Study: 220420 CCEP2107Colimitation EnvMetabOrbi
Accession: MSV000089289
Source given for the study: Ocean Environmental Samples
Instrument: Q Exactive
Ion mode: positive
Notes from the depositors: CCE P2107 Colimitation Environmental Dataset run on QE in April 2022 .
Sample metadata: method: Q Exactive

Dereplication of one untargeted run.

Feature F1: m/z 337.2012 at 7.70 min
strong (>30%): 337.2013 [precursor] 235.1332 [C14H19O3+ (C5H10O2 lost)] 151.0756 [C9H11O2+ (C10H18O3 lost)]
medium (5-30%): 97.0286 [C5H5O2+] 207.1381 [C13H19O2+ (C6H10O3 lost)] 189.1276 [C13H17O+ (C6H12O4 lost)] 305.1750 [C18H25O4+ (CH4O lost)] 319.1908 [C19H27O4+ (H2O lost)] 175.1120 [C12H15O+ (C7H14O4 lost)] 217.1226 [C14H17O2+ (C5H12O3 lost)] 161.0964 [C11H13O+ (C8H16O4 lost)] 133.1014 [C10H13+] 123.0806 [C8H11O+] 119.0857 [C9H11+]
Call: Ion formula C19H29O5+; adduct and structure open. (p = 1.00)

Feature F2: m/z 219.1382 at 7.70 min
strong (>30%): 173.1327 [C13H17+ (CH2O2 lost)] 219.1381 [precursor] 145.1013 [C11H13+ (C3H6O2 lost)]
medium (5-30%): 131.0856 [C10H11+ (C4H8O2 lost)] 191.1431 [C13H19O+ (CO lost)] 201.0910 119.0856 [C9H11+ (C5H8O2 lost)] 159.1171 [C12H15+ (C2H4O2 lost)] 149.0598 [C9H9O2+ (C5H10 lost)] 159.0806 [C11H11O+ (C3H8O lost)] 201.1274 [C14H17O+ (H2O lost)] 105.0700 [C8H9+ (C6H10O2 lost)]
weak (<5%): 133.1013 [C10H13+ (C4H6O2 lost)] 177.1278 [C12H17O+ (C2H2O lost)]
Call: Ion formula C14H19O2+; adduct and structure open. (p = 1.00)

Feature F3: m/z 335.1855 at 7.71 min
strong (>30%): 335.1855 [precursor] 303.1591 [C18H23O4+ (CH4O lost)] 317.1748 [C19H25O4+ (H2O lost)] 257.1535 [C17H21O2+ (C2H6O3 lost)] 271.1692 [C18H23O2+ (CH2O2 + H2O lost)] 299.1642 [C19H23O3+ (2 H2O lost)] 317.2350 107.0856 [C8H11+]
medium (5-30%): 171.1171 [C13H15+ (C6H12O5 lost)] 119.0857 [C9H11+] 109.0649 [C7H9O+] 317.1379 159.1169 [C12H15+ (C7H12O5 lost)] 275.1642 [C17H23O3+ (C2H4O2 lost)]
Call: Ion formula C19H27O5+; adduct and structure open. (p = 1.00)

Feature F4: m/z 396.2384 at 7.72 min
strong (>30%): 197.1538 [C12H21O2+ (C9H13NO4 lost)] 209.1021 [C8H17O6+ (C13H17N lost)] 163.0970 [C7H15O4+] 103.0391 [C4H7O3+] 361.1639 379.1746 87.0442 [C4H7O2+] 361.2022 [C21H29O5+ (H2O + NH3 lost)]
medium (5-30%): 191.0914 [C8H15O5+] 333.1693 [C19H25O5+ (C2H9NO lost)] 343.1909 [C21H27O4+ (2 H2O + NH3 lost)] 165.0912 [C10H13O2+] 107.0856 [C8H11+] 301.1437 [C18H21O4+ (C3H13NO2 lost)]
Call: Ion C21H34NO6+, likely [M+NH4]+ of C21H30O6; structure open. (p = 0.99)

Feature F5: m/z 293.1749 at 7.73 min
strong (>30%): 293.1747 [precursor] 247.1696 [C16H23O2+ (CH2O2 lost)] 275.1643 [C17H23O3+ (H2O lost)] 229.1588 [C16H21O+ (CH2O2 + H2O lost)] 257.1537 [C17H21O2+ (2 H2O lost)] 173.1327 [C13H17+ (C4H8O4 lost)] 201.1274 [C14H17O+ (C3H8O3 lost)] 155.1068 [C9H15O2+ (C8H10O2 lost)] 187.1120 [C13H15O+ (C4H10O3 lost)]
medium (5-30%): 159.1170 [C12H15+ (C5H10O4 lost)] 173.0963 [C12H13O+ (C5H12O3 lost)] 145.1013 [C11H13+ (C6H12O4 lost)] 215.1432 [C15H19O+ (C2H6O3 lost)] 215.1072 [C14H15O2+ (C3H10O2 lost)]
Call: Ion formula C17H25O4+; adduct and structure open. (p = 1.00)

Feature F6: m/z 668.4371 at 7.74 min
strong (>30%): 668.4377 [precursor] 88.0395 [C3H6NO2+]
medium (5-30%): 121.1013 [C9H13+] 107.0856 [C8H11+] 650.4266 [C36H60NO9+ (H2O lost)] 111.0805 [C7H11O+] 298.2014 [C16H28NO4+] 119.0857 [C9H11+] 93.0701 [C7H9+] 155.1067 [C9H15O2+] 280.1912 [C16H26NO3+] 133.1012 [C10H13+] 175.1482 [C13H19+] 137.0963 [C9H13O+]
Call: Ion formula C36H62NO10+; adduct and structure open. (p = 0.99)

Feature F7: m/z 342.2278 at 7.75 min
strong (>30%): 307.1906 [C18H27O4+ (H2O + NH3 lost)] 289.1796 [C18H25O3+ (2 H2O + NH3 lost)] 233.1175 205.1226 261.1851 [C17H25O2+ (CH7NO3 lost)] 271.1697 [C18H23O2+ (H9NO3 lost)] 251.1280 307.1541 243.1748 [C17H23O+ (CH9NO4 lost)] 107.0856 [C8H11+] 149.0965 [C10H13O+ (C8H19NO4 lost)] 159.1170 [C12H15+ (C6H17NO5 lost)]
medium (5-30%): 187.1118 [C13H15O+ (C5H17NO4 lost)] 293.1384
Call: Ion C18H32NO5+, likely [M+NH4]+ of C18H28O5; structure open. (p = 0.99)

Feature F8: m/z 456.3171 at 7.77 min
strong (>30%): 157.1226 [C9H17O2+] 125.0963 [C8H13O+] 97.1014 [C7H13+]
medium (5-30%): 169.1225 [C10H17O2+] 89.0599 [C4H9O2+] 133.0861 [C6H13O3+] 283.1752 [C12H27O7+ (C9H19NO2 lost)] 107.0856 [C8H11+] 83.0857 [C6H11+] 99.0441 [C5H7O2+] 177.1122 [C8H17O4+] 81.0703 [C6H9+]
weak (<5%): 421.1763 133.1012 [C10H13+]
Call: Ion C21H46NO9+, likely [M+NH4]+ of C21H42O9; structure open. Class: Fatty Acyls. (p = 0.99)

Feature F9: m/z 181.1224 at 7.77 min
strong (>30%): 181.1225 [precursor]
medium (5-30%): 135.1169 [C10H15+ (CH2O2 lost)] 163.1120 [C11H15O+ (H2O lost)] 107.0856 [C8H11+ (C3H6O2 lost)] 121.1013 [C9H13+ (C2H4O2 lost)] 95.0856 [C7H11+ (C4H6O2 lost)] 145.1014 [C11H13+ (2 H2O lost)]
weak (<5%): 93.0700 [C7H9+ (C4H8O2 lost)] 139.0756 [C8H11O2+ (C3H6 lost)] 123.0805 [C8H11O+ (C3H6O lost)] 81.0701 [C6H9+ (C5H8O2 lost)] 125.0599 [C7H9O2+ (C4H8 lost)] 121.0649 [C8H9O+ (C3H8O lost)] 153.1278 [C10H17O+ (CO lost)]
Call: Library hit: Dihydroactinidiolide; C11H16O2; [M+H]+; CC1(C)CCCC2(C)OC(=O)C=C12. (Benzofurans)

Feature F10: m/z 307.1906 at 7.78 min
strong (>30%): 307.1907 [precursor] 289.1794 [C18H25O3+ (H2O lost)] 95.0856 [C7H11+]
medium (5-30%): 231.1382 [C15H19O2+ (C3H8O2 lost)] 249.1487 [C15H21O3+ (C3H6O lost)] 195.1016 [C11H15O3+ (C7H12O lost)] 271.1695 [C18H23O2+ (2 H2O lost)] 107.0856 [C8H11+] 86.0966 189.1276 [C13H17O+ (C5H10O3 lost)] 155.0704 [C8H11O3+ (C10H16O lost)] 205.1226 [C13H17O2+ (C5H10O2 lost)] 159.1171 [C12H15+ (C6H12O4 lost)] 149.0963 [C10H13O+ (C8H14O3 lost)]
Call: Formula only (level 4): ion C18H27O4+; adduct uncertain. Possibly an in-source product of F7.

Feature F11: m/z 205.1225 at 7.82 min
strong (>30%): 205.1226 [precursor]
medium (5-30%): 163.1120 [C11H15O+ (C2H2O lost)] 85.0286 [C4H5O2+ (C9H12 lost)] 145.1013 [C11H13+ (C2H4O2 lost)] 159.1171 [C12H15+ (CH2O2 lost)] 119.0857 [C9H11+ (C4H6O2 lost)] 121.1013 [C9H13+ (C4H4O2 lost)] 187.1119 [C13H15O+ (H2O lost)]
weak (<5%): 107.0857 [C8H11+ (C5H6O2 lost)] 131.0856 [C10H11+ (C3H6O2 lost)] 147.0806 [C10H11O+ (C3H6O lost)] 177.1274 [C12H17O+ (CO lost)] 93.0700 [C7H9+ (C6H8O2 lost)] 175.1117 [C12H15O+ (CH2O lost)]
Call: Ion formula C13H17O2+; adduct and structure open. (p = 1.00) Possibly an in-source product of F10.

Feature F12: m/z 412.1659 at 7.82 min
strong (>30%): 412.1660 [precursor] 278.1292 [C17H16N3O+ (*Nc1ncc(-c2ccc(O)cc2)nc1Cc1ccccc1)] 107.0492 [C7H7O+ hydroxybenzyl]
medium (5-30%): 200.0820 [C11H10N3O+] 288.1133 [C18H14N3O+ (C7H8O2 lost)] 261.1025 [C17H13N2O+ (*c1ncc(-c2ccc(O)cc2)nc1Cc1ccccc1)]
weak (<5%): 91.0543 [C7H7+ benzyl/tropylium] 394.1552 [C25H20N3O2+ (H2O lost)]
Call: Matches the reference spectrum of Coelenteramide. Formula C25H21N3O3, ion [M+H]+, structure O=C(Cc1ccc(O)cc1)Nc1ncc(-c2ccc(O)cc2)nc1Cc1ccccc1. Compound class: Benzene and substituted derivatives.
